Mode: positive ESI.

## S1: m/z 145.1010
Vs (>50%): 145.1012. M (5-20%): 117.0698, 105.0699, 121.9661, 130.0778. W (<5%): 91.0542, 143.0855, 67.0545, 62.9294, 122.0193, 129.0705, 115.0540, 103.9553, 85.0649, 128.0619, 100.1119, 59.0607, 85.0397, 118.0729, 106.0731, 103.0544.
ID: Ion formula C11H13+; adduct and structure open. Confidence 1.00. Observed at 3.8 min.
Annotated peaks: m/z 67.0545 C5H7+ (C6H6 lost); m/z 91.0542 C7H7+ (C4H6 lost); m/z 103.0544 C8H7+ (C3H6 lost); m/z 105.0699 C8H9+ (C3H4 lost); m/z 115.0540 C9H7+ (C2H6 lost); m/z 117.0698 C9H9+ (C2H4 lost); m/z 129.0705 C10H9+ (CH4 lost); m/z 130.0778 C10H10+•

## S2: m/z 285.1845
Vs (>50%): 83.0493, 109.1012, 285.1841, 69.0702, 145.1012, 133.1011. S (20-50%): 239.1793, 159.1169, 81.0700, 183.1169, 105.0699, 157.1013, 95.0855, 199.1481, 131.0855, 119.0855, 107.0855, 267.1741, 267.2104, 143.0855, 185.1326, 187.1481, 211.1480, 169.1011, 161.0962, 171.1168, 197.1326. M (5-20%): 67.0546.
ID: Ion formula C19H25O2+; adduct and structure open. Confidence 1.00. Observed at 3.9 min.
Annotated peaks: m/z 67.0546 C5H7+; m/z 69.0702 C5H9+; m/z 81.0700 C6H9+; m/z 83.0493 C5H7O+; m/z 95.0855 C7H11+; m/z 105.0699 C8H9+; m/z 107.0855 C8H11+; m/z 109.1012 C8H13+; m/z 119.0855 C9H11+; m/z 133.1011 C10H13+; m/z 143.0855 C11H11+; m/z 157.1013 C12H13+; m/z 159.1169 C12H15+; m/z 161.0962 C11H13O+; m/z 169.1011 C13H13+; m/z 171.1168 C13H15+; m/z 183.1169 C14H15+; m/z 185.1326 C14H17+; m/z 187.1481 C14H19+ (C5H6O2 lost); m/z 197.1326 C15H17+ (C4H8O2 lost); m/z 199.1481 C15H19+ (C4H6O2 lost); m/z 211.1480 C16H19+ (C3H6O2 lost); m/z 239.1793 C18H23+ (CH2O2 lost); m/z 267.1741 C19H23O+ (H2O lost); m/z 285.1841 precursor

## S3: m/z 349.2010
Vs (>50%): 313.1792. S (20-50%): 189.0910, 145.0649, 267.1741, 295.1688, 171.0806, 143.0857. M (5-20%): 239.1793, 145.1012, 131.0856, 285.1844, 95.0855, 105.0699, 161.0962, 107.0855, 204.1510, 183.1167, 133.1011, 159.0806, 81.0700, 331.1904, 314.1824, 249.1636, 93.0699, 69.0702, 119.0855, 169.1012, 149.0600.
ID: Likely formula C20H28O5 ([M+H]+, ion C20H29O5+). Confidence 0.93. Observed at 3.6 min.
Annotated peaks: m/z 69.0702 C5H9+; m/z 81.0700 C6H9+; m/z 93.0699 C7H9+; m/z 95.0855 C7H11+; m/z 105.0699 C8H9+; m/z 107.0855 C8H11+; m/z 119.0855 C9H11+; m/z 133.1011 C10H13+; m/z 143.0857 C11H11+; m/z 145.0649 C10H9O+; m/z 149.0600 C9H9O2+; m/z 159.0806 C11H11O+; m/z 161.0962 C11H13O+; m/z 169.1012 C13H13+; m/z 171.0806 C12H11O+; m/z 183.1167 C14H15+; m/z 189.0910 C12H13O2+; m/z 204.1510 C14H20O+•; m/z 239.1793 C18H23+; m/z 249.1636 C19H21+; m/z 267.1741 C19H23O+ (CH6O4 lost); m/z 285.1844 C19H25O2+ (CH2O2 + H2O lost); m/z 295.1688 C20H23O2+ (3 H2O lost); m/z 313.1792 C20H25O3+ (2 H2O lost); m/z 331.1904 C20H27O4+ (H2O lost)

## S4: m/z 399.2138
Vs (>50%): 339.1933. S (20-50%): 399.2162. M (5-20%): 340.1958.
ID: Likely formula C22H32O5 ([M+Na]+, ion C22H32NaO5+). Confidence 0.97. Observed at 3.8 min.
Annotated peaks: m/z 339.1933 C20H28NaO3+ (C2H4O2 lost); m/z 399.2162 precursor

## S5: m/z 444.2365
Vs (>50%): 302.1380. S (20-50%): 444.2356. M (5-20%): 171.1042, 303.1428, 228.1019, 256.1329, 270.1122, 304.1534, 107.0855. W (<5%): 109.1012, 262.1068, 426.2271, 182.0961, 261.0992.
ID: Ion formula C25H34NO6+; adduct and structure open. Confidence 0.95. Observed at 3.7 min.
Annotated peaks: m/z 107.0855 C8H11+; m/z 109.1012 C8H13+; m/z 171.1042 C12H13N+•; m/z 182.0961 C13H12N+; m/z 228.1019 C14H14NO2+; m/z 256.1329 C16H18NO2+; m/z 262.1068 C14H16NO4+; m/z 270.1122 C16H16NO3+; m/z 302.1380 C17H20NO4+; m/z 304.1534 C17H22NO4+; m/z 426.2271 C25H32NO5+ (H2O lost); m/z 444.2356 precursor

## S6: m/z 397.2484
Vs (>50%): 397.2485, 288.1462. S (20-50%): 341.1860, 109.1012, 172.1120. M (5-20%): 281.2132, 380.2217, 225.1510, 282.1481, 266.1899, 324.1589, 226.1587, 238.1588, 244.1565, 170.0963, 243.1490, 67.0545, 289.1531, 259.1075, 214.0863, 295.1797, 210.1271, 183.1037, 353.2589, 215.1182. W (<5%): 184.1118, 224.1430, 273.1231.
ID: Level 4: C24H33N2O3+. Observed at 3.6 min.
Annotated peaks: m/z 67.0545 C5H7+; m/z 109.1012 C8H13+; m/z 170.0963 C12H12N+; m/z 172.1120 C12H14N+; m/z 183.1037 C13H13N+•; m/z 184.1118 C13H14N+; m/z 210.1271 C15H16N+; m/z 214.0863 C13H12NO2+; m/z 215.1182 C13H15N2O+; m/z 224.1430 C16H18N+; m/z 225.1510 C16H19N+•; m/z 226.1587 C16H20N+; m/z 238.1588 C17H20N+; m/z 243.1490 C15H19N2O+; m/z 244.1565 C15H20N2O+•; m/z 259.1075 C14H15N2O3+; m/z 266.1899 C19H24N+; m/z 273.1231 C15H17N2O3+; m/z 281.2132 C20H27N+•; m/z 282.1481 C18H20NO2+; m/z 288.1462 C16H20N2O3+•; m/z 295.1797 C19H23N2O+; m/z 324.1589 C20H22NO3+ (C4H11N lost); m/z 341.1860 C20H25N2O3+ (C4H8 lost); m/z 353.2589 C23H33N2O+ (CO2 lost); m/z 380.2217 C24H30NO3+ (NH3 lost); m/z 397.2485 precursor

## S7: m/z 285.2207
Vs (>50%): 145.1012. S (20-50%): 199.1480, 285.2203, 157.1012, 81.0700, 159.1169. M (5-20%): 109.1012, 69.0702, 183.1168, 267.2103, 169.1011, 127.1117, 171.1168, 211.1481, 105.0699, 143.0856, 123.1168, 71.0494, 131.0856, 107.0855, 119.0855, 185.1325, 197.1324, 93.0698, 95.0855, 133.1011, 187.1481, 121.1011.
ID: Ion formula C20H29O+; adduct and structure open. Confidence 1.00. Observed at 3.7 min.
Annotated peaks: m/z 69.0702 C5H9+; m/z 71.0494 C4H7O+; m/z 81.0700 C6H9+; m/z 93.0698 C7H9+; m/z 95.0855 C7H11+; m/z 105.0699 C8H9+; m/z 107.0855 C8H11+; m/z 109.1012 C8H13+; m/z 119.0855 C9H11+; m/z 121.1011 C9H13+; m/z 123.1168 C9H15+; m/z 127.1117 C8H15O+; m/z 133.1011 C10H13+; m/z 143.0856 C11H11+; m/z 157.1012 C12H13+; m/z 159.1169 C12H15+; m/z 169.1011 C13H13+; m/z 171.1168 C13H15+; m/z 183.1168 C14H15+; m/z 185.1325 C14H17+; m/z 187.1481 C14H19+ (C6H10O lost); m/z 197.1324 C15H17+ (C5H12O lost); m/z 199.1480 C15H19+ (C5H10O lost); m/z 211.1481 C16H19+ (C4H10O lost); m/z 267.2103 C20H27+ (H2O lost); m/z 285.2203 precursor

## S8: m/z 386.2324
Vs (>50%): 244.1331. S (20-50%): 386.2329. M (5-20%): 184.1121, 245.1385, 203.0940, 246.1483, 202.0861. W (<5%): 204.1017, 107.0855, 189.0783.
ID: Ion formula C23H32NO4+; adduct and structure open. Confidence 0.98. Observed at 3.7 min.
Annotated peaks: m/z 107.0855 C8H11+; m/z 184.1121 C13H14N+; m/z 202.0861 C12H12NO2+; m/z 203.0940 C12H13NO2+•; m/z 204.1017 C12H14NO2+; m/z 244.1331 C15H18NO2+; m/z 246.1483 C15H20NO2+; m/z 386.2329 precursor

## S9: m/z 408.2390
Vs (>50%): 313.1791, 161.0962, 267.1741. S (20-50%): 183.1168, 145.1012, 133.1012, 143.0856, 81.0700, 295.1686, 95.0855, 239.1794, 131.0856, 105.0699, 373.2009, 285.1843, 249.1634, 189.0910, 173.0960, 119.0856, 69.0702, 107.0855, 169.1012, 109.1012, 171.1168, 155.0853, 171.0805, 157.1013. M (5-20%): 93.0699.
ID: Likely formula C22H30O6 ([M+NH4]+, ion C22H34NO6+). Confidence 1.00. Observed at 3.6 min.
Annotated peaks: m/z 69.0702 C5H9+; m/z 81.0700 C6H9+; m/z 93.0699 C7H9+; m/z 95.0855 C7H11+; m/z 105.0699 C8H9+; m/z 107.0855 C8H11+; m/z 109.1012 C8H13+; m/z 119.0856 C9H11+; m/z 133.1012 C10H13+; m/z 143.0856 C11H11+; m/z 155.0853 C12H11+; m/z 157.1013 C12H13+; m/z 161.0962 C11H13O+; m/z 169.1012 C13H13+; m/z 171.0805 C12H11O+; m/z 171.1168 C13H15+; m/z 173.0960 C12H13O+; m/z 183.1168 C14H15+; m/z 189.0910 C12H13O2+; m/z 239.1794 C18H23+; m/z 249.1634 C19H21+; m/z 267.1741 C19H23O+; m/z 285.1843 C19H25O2+; m/z 295.1686 C20H23O2+; m/z 313.1791 C20H25O3+ (C2H9NO3 lost); m/z 373.2009 C22H29O5+ (H2O + NH3 lost)

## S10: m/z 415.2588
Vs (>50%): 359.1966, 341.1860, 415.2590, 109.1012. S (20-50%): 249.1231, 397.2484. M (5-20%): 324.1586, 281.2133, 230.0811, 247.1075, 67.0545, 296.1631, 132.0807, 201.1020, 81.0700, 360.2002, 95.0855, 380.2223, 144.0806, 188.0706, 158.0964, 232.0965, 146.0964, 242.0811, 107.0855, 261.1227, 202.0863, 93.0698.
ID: Ion formula C24H35N2O4+; adduct and structure open. Confidence 0.95. Observed at 3.7 min.
Annotated peaks: m/z 67.0545 C5H7+; m/z 81.0700 C6H9+; m/z 93.0698 C7H9+; m/z 95.0855 C7H11+; m/z 107.0855 C8H11+; m/z 109.1012 C8H13+; m/z 132.0807 C9H10N+; m/z 144.0806 C10H10N+; m/z 146.0964 C10H12N+; m/z 158.0964 C11H12N+; m/z 188.0706 C11H10NO2+; m/z 201.1020 C12H13N2O+; m/z 202.0863 C12H12NO2+; m/z 230.0811 C13H12NO3+; m/z 232.0965 C13H14NO3+; m/z 242.0811 C14H12NO3+; m/z 247.1075 C13H15N2O3+; m/z 249.1231 C13H17N2O3+; m/z 261.1227 C14H17N2O3+; m/z 281.2133 C20H27N+•; m/z 341.1860 C20H25N2O3+ (C4H10O lost); m/z 359.1966 C20H27N2O4+ (C4H8 lost); m/z 380.2223 C24H30NO3+ (H2O + NH3 lost); m/z 397.2484 C24H33N2O3+ (H2O lost); m/z 415.2590 precursor

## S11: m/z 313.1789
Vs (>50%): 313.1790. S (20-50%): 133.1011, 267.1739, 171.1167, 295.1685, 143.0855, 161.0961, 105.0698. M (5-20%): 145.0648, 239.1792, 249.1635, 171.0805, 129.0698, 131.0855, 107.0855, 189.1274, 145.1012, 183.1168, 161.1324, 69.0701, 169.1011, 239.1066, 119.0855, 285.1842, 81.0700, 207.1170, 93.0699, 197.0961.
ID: Ion formula C20H25O3+; adduct and structure open. Confidence 1.00. Observed at 3.5 min.
Annotated peaks: m/z 69.0701 C5H9+; m/z 81.0700 C6H9+; m/z 93.0699 C7H9+; m/z 105.0698 C8H9+; m/z 107.0855 C8H11+; m/z 119.0855 C9H11+; m/z 129.0698 C10H9+; m/z 133.1011 C10H13+; m/z 143.0855 C11H11+; m/z 145.0648 C10H9O+; m/z 161.0961 C11H13O+; m/z 161.1324 C12H17+; m/z 169.1011 C13H13+; m/z 171.0805 C12H11O+; m/z 171.1167 C13H15+; m/z 183.1168 C14H15+; m/z 189.1274 C13H17O+; m/z 197.0961 C14H13O+; m/z 207.1170 C16H15+; m/z 239.1066 C16H15O2+ (C4H10O lost); m/z 239.1792 C18H23+ (C2H2O3 lost); m/z 249.1635 C19H21+ (CH2O2 + H2O lost); m/z 267.1739 C19H23O+ (CH2O2 lost); m/z 285.1842 C19H25O2+ (CO lost); m/z 295.1685 C20H23O2+ (H2O lost); m/z 313.1790 precursor

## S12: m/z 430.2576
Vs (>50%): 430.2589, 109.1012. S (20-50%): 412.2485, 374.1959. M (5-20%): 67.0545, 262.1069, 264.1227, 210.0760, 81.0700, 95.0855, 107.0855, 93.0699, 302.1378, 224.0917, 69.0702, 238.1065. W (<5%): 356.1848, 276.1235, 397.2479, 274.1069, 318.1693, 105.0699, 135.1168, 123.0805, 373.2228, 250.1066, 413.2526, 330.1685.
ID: Tentative composition C25H36NO5+. Confidence 0.50. Observed at 3.8 min.
Annotated peaks: m/z 67.0545 C5H7+; m/z 69.0702 C5H9+; m/z 81.0700 C6H9+; m/z 93.0699 C7H9+; m/z 95.0855 C7H11+; m/z 105.0699 C8H9+; m/z 107.0855 C8H11+; m/z 109.1012 C8H13+; m/z 123.0805 C8H11O+; m/z 135.1168 C10H15+; m/z 210.0760 C10H12NO4+; m/z 224.0917 C11H14NO4+; m/z 238.1065 C12H16NO4+; m/z 250.1066 C13H16NO4+; m/z 262.1069 C14H16NO4+; m/z 264.1227 C14H18NO4+; m/z 274.1069 C15H16NO4+; m/z 276.1235 C15H18NO4+; m/z 302.1378 C17H20NO4+; m/z 318.1693 C18H24NO4+; m/z 356.1848 C21H26NO4+ (C4H10O lost); m/z 374.1959 C21H28NO5+ (C4H8 lost); m/z 412.2485 C25H34NO4+ (H2O lost); m/z 430.2589 precursor

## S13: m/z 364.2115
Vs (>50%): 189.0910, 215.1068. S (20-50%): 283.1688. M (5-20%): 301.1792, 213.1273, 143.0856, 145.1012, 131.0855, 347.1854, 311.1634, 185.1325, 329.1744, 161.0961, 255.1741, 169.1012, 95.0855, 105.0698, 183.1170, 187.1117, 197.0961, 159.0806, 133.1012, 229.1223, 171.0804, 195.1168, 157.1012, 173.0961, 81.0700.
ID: Likely formula C20H26O5 ([M+NH4]+, ion C20H30NO5+). Confidence 0.99. Observed at 3.7 min.
Annotated peaks: m/z 81.0700 C6H9+; m/z 95.0855 C7H11+; m/z 105.0698 C8H9+; m/z 133.1012 C10H13+; m/z 143.0856 C11H11+; m/z 157.1012 C12H13+; m/z 159.0806 C11H11O+; m/z 161.0961 C11H13O+; m/z 169.1012 C13H13+; m/z 171.0804 C12H11O+; m/z 173.0961 C12H13O+; m/z 183.1170 C14H15+; m/z 185.1325 C14H17+; m/z 187.1117 C13H15O+; m/z 189.0910 C12H13O2+; m/z 195.1168 C15H15+; m/z 197.0961 C14H13O+; m/z 213.1273 C15H17O+; m/z 215.1068 C14H15O2+; m/z 229.1223 C15H17O2+; m/z 255.1741 C18H23O+; m/z 283.1688 C19H23O2+ (CH7NO3 lost); m/z 301.1792 C19H25O3+ (CH5NO2 lost); m/z 311.1634 C20H23O3+ (2 H2O + NH3 lost); m/z 329.1744 C20H25O4+ (H2O + NH3 lost); m/z 347.1854 C20H27O5+ (NH3 lost)

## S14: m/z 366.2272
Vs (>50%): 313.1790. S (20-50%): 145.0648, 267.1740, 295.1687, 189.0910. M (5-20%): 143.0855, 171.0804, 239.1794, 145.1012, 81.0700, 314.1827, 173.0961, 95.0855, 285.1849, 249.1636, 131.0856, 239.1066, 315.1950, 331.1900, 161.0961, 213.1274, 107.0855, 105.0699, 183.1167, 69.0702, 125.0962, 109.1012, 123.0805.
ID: Likely formula C20H28O5 ([M+NH4]+, ion C20H32NO5+). Confidence 0.99. Observed at 3.5 min.
Annotated peaks: m/z 69.0702 C5H9+; m/z 81.0700 C6H9+; m/z 95.0855 C7H11+; m/z 105.0699 C8H9+; m/z 107.0855 C8H11+; m/z 109.1012 C8H13+; m/z 123.0805 C8H11O+; m/z 125.0962 C8H13O+; m/z 143.0855 C11H11+; m/z 145.0648 C10H9O+; m/z 161.0961 C11H13O+; m/z 171.0804 C12H11O+; m/z 173.0961 C12H13O+; m/z 183.1167 C14H15+; m/z 189.0910 C12H13O2+; m/z 239.1794 C18H23+; m/z 249.1636 C19H21+; m/z 267.1740 C19H23O+ (CH9NO4 lost); m/z 285.1849 C19H25O2+ (CH7NO3 lost); m/z 295.1687 C20H23O2+ (H9NO3 lost); m/z 313.1790 C20H25O3+ (2 H2O + NH3 lost); m/z 331.1900 C20H27O4+ (H2O + NH3 lost)

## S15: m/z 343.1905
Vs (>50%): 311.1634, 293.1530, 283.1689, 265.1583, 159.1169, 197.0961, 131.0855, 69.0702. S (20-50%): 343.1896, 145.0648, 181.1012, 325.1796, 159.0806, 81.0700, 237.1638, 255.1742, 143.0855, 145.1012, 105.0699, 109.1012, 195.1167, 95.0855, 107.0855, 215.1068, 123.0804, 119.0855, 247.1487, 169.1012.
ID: Ion formula C21H27O4+; adduct and structure open. Confidence 1.00. Observed at 3.5 min.
Annotated peaks: m/z 69.0702 C5H9+; m/z 81.0700 C6H9+; m/z 95.0855 C7H11+; m/z 105.0699 C8H9+; m/z 107.0855 C8H11+; m/z 109.1012 C8H13+; m/z 119.0855 C9H11+; m/z 123.0804 C8H11O+; m/z 143.0855 C11H11+; m/z 145.0648 C10H9O+; m/z 159.0806 C11H11O+; m/z 159.1169 C12H15+; m/z 169.1012 C13H13+; m/z 181.1012 C14H13+; m/z 195.1167 C15H15+; m/z 197.0961 C14H13O+; m/z 215.1068 C14H15O2+; m/z 237.1638 C18H21+; m/z 247.1487 C19H19+ (C2H8O4 lost); m/z 255.1742 C18H23O+ (C3H4O3 lost); m/z 265.1583 C19H21O+ (C2H6O3 lost); m/z 283.1689 C19H23O2+ (C2H4O2 lost); m/z 293.1530 C20H21O2+ (CH6O2 lost); m/z 311.1634 C20H23O3+ (CH4O lost); m/z 325.1796 C21H25O3+ (H2O lost); m/z 343.1896 precursor

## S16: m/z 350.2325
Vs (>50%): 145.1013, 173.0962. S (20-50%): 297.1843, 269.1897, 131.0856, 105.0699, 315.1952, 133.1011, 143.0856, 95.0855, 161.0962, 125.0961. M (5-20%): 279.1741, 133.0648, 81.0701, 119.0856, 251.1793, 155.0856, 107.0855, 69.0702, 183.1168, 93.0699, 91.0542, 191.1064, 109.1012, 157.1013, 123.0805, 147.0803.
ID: Likely formula C20H28O4 ([M+NH4]+, ion C20H32NO4+). Confidence 1.00. Observed at 3.9 min.
Annotated peaks: m/z 69.0702 C5H9+; m/z 81.0701 C6H9+; m/z 91.0542 C7H7+; m/z 93.0699 C7H9+; m/z 95.0855 C7H11+; m/z 105.0699 C8H9+; m/z 107.0855 C8H11+; m/z 109.1012 C8H13+; m/z 119.0856 C9H11+; m/z 123.0805 C8H11O+; m/z 125.0961 C8H13O+; m/z 133.0648 C9H9O+; m/z 133.1011 C10H13+; m/z 143.0856 C11H11+; m/z 147.0803 C10H11O+; m/z 155.0856 C12H11+; m/z 157.1013 C12H13+; m/z 161.0962 C11H13O+; m/z 173.0962 C12H13O+; m/z 183.1168 C14H15+; m/z 191.1064 C12H15O2+; m/z 251.1793 C19H23+ (CH9NO4 lost); m/z 269.1897 C19H25O+ (CH7NO3 lost); m/z 279.1741 C20H23O+ (H9NO3 lost); m/z 297.1843 C20H25O2+ (2 H2O + NH3 lost); m/z 315.1952 C20H27O3+ (H2O + NH3 lost)

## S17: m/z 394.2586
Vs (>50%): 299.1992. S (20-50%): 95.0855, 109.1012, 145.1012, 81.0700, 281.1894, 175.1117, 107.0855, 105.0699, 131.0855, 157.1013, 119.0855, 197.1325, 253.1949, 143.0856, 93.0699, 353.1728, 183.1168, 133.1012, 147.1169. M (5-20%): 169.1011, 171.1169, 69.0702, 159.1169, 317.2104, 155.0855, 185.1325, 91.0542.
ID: Likely formula C22H32O5 ([M+NH4]+, ion C22H36NO5+). Confidence 0.97. Observed at 3.8 min.
Annotated peaks: m/z 69.0702 C5H9+; m/z 81.0700 C6H9+; m/z 91.0542 C7H7+; m/z 93.0699 C7H9+; m/z 95.0855 C7H11+; m/z 105.0699 C8H9+; m/z 107.0855 C8H11+; m/z 109.1012 C8H13+; m/z 119.0855 C9H11+; m/z 133.1012 C10H13+; m/z 143.0856 C11H11+; m/z 147.1169 C11H15+; m/z 155.0855 C12H11+; m/z 157.1013 C12H13+; m/z 159.1169 C12H15+; m/z 169.1011 C13H13+; m/z 171.1169 C13H15+; m/z 175.1117 C12H15O+; m/z 183.1168 C14H15+; m/z 185.1325 C14H17+; m/z 197.1325 C15H17+; m/z 253.1949 C19H25+; m/z 281.1894 C20H25O+; m/z 299.1992 C20H27O2+ (C2H9NO3 lost); m/z 317.2104 C20H29O3+ (C2H7NO2 lost)

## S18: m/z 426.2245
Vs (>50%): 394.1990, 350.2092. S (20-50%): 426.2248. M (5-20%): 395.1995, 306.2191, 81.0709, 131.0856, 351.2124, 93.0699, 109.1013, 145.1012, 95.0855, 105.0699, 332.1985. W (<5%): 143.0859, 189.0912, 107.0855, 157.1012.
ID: Likely formula C23H33NO5 ([M+Na]+, ion C23H33NNaO5+). Confidence 0.94. Observed at 3.6 min.
Annotated peaks: m/z 93.0699 C7H9+; m/z 95.0855 C7H11+; m/z 105.0699 C8H9+; m/z 107.0855 C8H11+; m/z 109.1013 C8H13+; m/z 143.0859 C11H11+; m/z 157.1012 C12H13+; m/z 189.0912 C12H13O2+; m/z 306.2191 C20H29NNa+; m/z 332.1985 C21H27NNaO+ (C2H6O4 lost); m/z 350.2092 C21H29NNaO2+ (C2H4O3 lost); m/z 394.1990 C22H29NNaO4+ (CH4O lost); m/z 426.2248 precursor

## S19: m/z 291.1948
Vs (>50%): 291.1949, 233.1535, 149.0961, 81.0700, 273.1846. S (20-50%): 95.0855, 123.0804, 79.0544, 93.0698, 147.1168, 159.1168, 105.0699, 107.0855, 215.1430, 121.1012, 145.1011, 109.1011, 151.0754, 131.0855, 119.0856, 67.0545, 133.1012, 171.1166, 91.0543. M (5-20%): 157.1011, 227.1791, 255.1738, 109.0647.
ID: Ion formula C18H27O3+; adduct and structure open. Confidence 1.00. Observed at 3.7 min.
Annotated peaks: m/z 67.0545 C5H7+; m/z 79.0544 C6H7+; m/z 81.0700 C6H9+; m/z 91.0543 C7H7+; m/z 93.0698 C7H9+; m/z 95.0855 C7H11+; m/z 105.0699 C8H9+; m/z 107.0855 C8H11+; m/z 109.0647 C7H9O+; m/z 109.1011 C8H13+; m/z 119.0856 C9H11+; m/z 121.1012 C9H13+; m/z 123.0804 C8H11O+; m/z 133.1012 C10H13+; m/z 147.1168 C11H15+; m/z 149.0961 C10H13O+; m/z 151.0754 C9H11O2+; m/z 157.1011 C12H13+; m/z 159.1168 C12H15+; m/z 171.1166 C13H15+; m/z 215.1430 C15H19O+ (C3H8O2 lost); m/z 227.1791 C17H23+ (CH2O2 + H2O lost); m/z 233.1535 C15H21O2+ (C3H6O lost); m/z 255.1738 C18H23O+ (2 H2O lost); m/z 273.1846 C18H25O2+ (H2O lost); m/z 291.1949 precursor

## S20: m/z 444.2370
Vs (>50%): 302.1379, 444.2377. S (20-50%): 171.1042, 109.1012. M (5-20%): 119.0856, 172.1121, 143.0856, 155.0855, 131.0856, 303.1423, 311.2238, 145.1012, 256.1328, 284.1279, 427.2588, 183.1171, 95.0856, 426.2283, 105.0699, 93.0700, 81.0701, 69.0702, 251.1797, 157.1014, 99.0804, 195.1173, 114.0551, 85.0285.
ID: Ion formula C25H34NO6+; adduct and structure open. Confidence 0.95. Observed at 3.5 min.
Annotated peaks: m/z 69.0702 C5H9+; m/z 81.0701 C6H9+; m/z 85.0285 C4H5O2+; m/z 93.0700 C7H9+; m/z 95.0856 C7H11+; m/z 99.0804 C6H11O+; m/z 105.0699 C8H9+; m/z 109.1012 C8H13+; m/z 114.0551 C5H8NO2+; m/z 119.0856 C9H11+; m/z 143.0856 C11H11+; m/z 155.0855 C12H11+; m/z 157.1014 C12H13+; m/z 171.1042 C12H13N+•; m/z 172.1121 C12H14N+; m/z 183.1171 C14H15+; m/z 195.1173 C15H15+; m/z 251.1797 C19H23+; m/z 256.1328 C16H18NO2+; m/z 284.1279 C17H18NO3+; m/z 302.1379 C17H20NO4+; m/z 311.2238 C21H29NO+•; m/z 426.2283 C25H32NO5+ (H2O lost); m/z 444.2377 precursor

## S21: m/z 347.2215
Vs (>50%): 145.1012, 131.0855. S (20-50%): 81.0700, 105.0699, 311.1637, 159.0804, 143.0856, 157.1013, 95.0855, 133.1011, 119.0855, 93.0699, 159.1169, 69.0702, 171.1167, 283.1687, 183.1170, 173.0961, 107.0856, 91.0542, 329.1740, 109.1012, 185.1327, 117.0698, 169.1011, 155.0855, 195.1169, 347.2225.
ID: Ion formula C21H31O4+; adduct and structure open. Confidence 1.00. Observed at 3.6 min.
Annotated peaks: m/z 69.0702 C5H9+; m/z 81.0700 C6H9+; m/z 91.0542 C7H7+; m/z 93.0699 C7H9+; m/z 95.0855 C7H11+; m/z 105.0699 C8H9+; m/z 107.0856 C8H11+; m/z 109.1012 C8H13+; m/z 117.0698 C9H9+; m/z 119.0855 C9H11+; m/z 133.1011 C10H13+; m/z 143.0856 C11H11+; m/z 155.0855 C12H11+; m/z 157.1013 C12H13+; m/z 159.0804 C11H11O+; m/z 159.1169 C12H15+; m/z 169.1011 C13H13+; m/z 171.1167 C13H15+; m/z 173.0961 C12H13O+; m/z 183.1170 C14H15+; m/z 185.1327 C14H17+; m/z 283.1687 C19H23O2+ (C2H8O2 lost); m/z 347.2225 precursor

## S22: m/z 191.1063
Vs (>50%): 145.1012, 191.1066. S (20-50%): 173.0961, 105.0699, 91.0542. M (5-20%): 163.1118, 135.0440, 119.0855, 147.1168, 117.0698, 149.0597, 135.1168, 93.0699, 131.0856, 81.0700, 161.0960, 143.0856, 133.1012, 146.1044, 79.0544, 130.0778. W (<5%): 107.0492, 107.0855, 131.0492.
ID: C12H14O2, [M+H]+: CCC=Cc1oc(O)c2c1CCC=C2 or an isomer (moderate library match). Observed at 3.8 min.
Annotated peaks: m/z 79.0544 C6H7+; m/z 81.0700 C6H9+; m/z 91.0542 C7H7+; m/z 93.0699 C7H9+ (C5H6O2 lost); m/z 105.0699 C8H9+ (C4H6O2 lost); m/z 107.0492 C7H7O+ (C5H8O lost); m/z 107.0855 C8H11+ (C4H4O2 lost); m/z 117.0698 C9H9+ (C3H6O2 lost); m/z 119.0855 C9H11+ (C3H4O2 lost); m/z 131.0492 C9H7O+ (C3H8O lost); m/z 135.0440 C8H7O2+ (C4H8 lost); m/z 135.1168 C10H15+ (C2O2 lost); m/z 143.0856 C11H11+ (CH4O2 lost); m/z 149.0597 C9H9O2+ (C3H6 lost); m/z 161.0960 C11H13O+ (CH2O lost); m/z 163.1118 C11H15O+ (CO lost); m/z 173.0961 C12H13O+ (H2O lost); m/z 191.1066 precursor

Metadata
Source given for the study: environmental samples
Instrument: Q Exactive
Preparation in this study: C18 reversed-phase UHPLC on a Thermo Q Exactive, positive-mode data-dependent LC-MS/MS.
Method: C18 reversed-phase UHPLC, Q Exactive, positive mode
Data set: EMP 500 Metabolomics
